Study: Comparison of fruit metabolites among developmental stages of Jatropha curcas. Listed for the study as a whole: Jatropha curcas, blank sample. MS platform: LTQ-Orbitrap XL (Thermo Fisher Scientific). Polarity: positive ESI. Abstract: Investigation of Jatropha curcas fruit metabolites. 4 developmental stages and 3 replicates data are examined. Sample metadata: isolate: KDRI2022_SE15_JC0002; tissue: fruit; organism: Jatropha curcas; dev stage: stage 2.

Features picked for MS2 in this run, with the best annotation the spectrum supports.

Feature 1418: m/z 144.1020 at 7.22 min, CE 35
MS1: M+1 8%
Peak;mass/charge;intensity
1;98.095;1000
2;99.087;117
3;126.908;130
Ion formula C7H14NO2+; adduct and structure open. (p = 0.92).
Peak formulas, by exact mass: 98.095 C6H12N+ (CH2O2 lost)

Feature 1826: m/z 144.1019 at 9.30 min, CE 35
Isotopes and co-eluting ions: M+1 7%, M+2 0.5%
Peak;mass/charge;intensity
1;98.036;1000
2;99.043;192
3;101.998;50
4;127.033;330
Ion formula C7H14NO2+; adduct and structure open. (p = 0.91).
Peak formulas, by exact mass: 99.043 C5H7O2+ (C2H7N lost)

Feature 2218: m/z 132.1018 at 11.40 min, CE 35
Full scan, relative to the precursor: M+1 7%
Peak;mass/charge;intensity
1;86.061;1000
Ion formula C6H14NO2+; adduct and structure open. (p = 0.98).
Peak formulas, by exact mass: 86.061 C4H8NO+ (C2H6O lost)

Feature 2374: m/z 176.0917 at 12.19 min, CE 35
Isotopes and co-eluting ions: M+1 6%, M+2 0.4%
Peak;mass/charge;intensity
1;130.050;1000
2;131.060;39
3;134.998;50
Ion formula C7H14NO4+; adduct and structure open. (p = 0.91).
Peak formulas, by exact mass: 130.050 C5H8NO3+ (C2H6O lost)

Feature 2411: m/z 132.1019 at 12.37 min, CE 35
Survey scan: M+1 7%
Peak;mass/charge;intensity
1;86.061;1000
Ion formula C6H14NO2+; adduct and structure open. (p = 0.98).
Peak formulas, by exact mass: 86.061 C4H8NO+ (C2H6O lost)

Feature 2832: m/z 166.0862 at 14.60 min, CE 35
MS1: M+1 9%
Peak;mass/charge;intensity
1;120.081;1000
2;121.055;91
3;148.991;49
Ion formula C9H12NO2+; adduct and structure open. (p = 1.00).
Structure candidates for C9H11NO2 [M+H]+, most likely first: Phenylalanine, NC(Cc1ccccc1)C(=O)O 0.10; none of these 0.90
Peak formulas, by exact mass: 120.081 C8H10N+ (CH2O2 lost)

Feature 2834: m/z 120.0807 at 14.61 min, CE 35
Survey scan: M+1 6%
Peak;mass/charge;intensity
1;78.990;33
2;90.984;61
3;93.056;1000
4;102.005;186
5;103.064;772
Ion formula C8H10N+; adduct and structure open. May be an in-source fragment. (p = 0.98)

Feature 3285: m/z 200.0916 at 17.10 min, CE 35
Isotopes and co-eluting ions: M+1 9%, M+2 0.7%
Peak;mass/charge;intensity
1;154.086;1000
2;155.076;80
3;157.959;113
Ion formula C9H14NO4+; adduct and structure open. (p = 0.97).
Peak formulas, by exact mass: 154.086 C8H12NO2+ (CH2O2 lost)

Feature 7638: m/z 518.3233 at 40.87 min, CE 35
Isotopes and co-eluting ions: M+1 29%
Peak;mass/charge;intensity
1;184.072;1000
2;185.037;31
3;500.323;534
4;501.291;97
Ion formula C26H49NO7P+; adduct and structure open. Class: Glycerophospholipids. (p = 0.93).
Peak formulas, by exact mass: 184.072 C5H15NO4P+
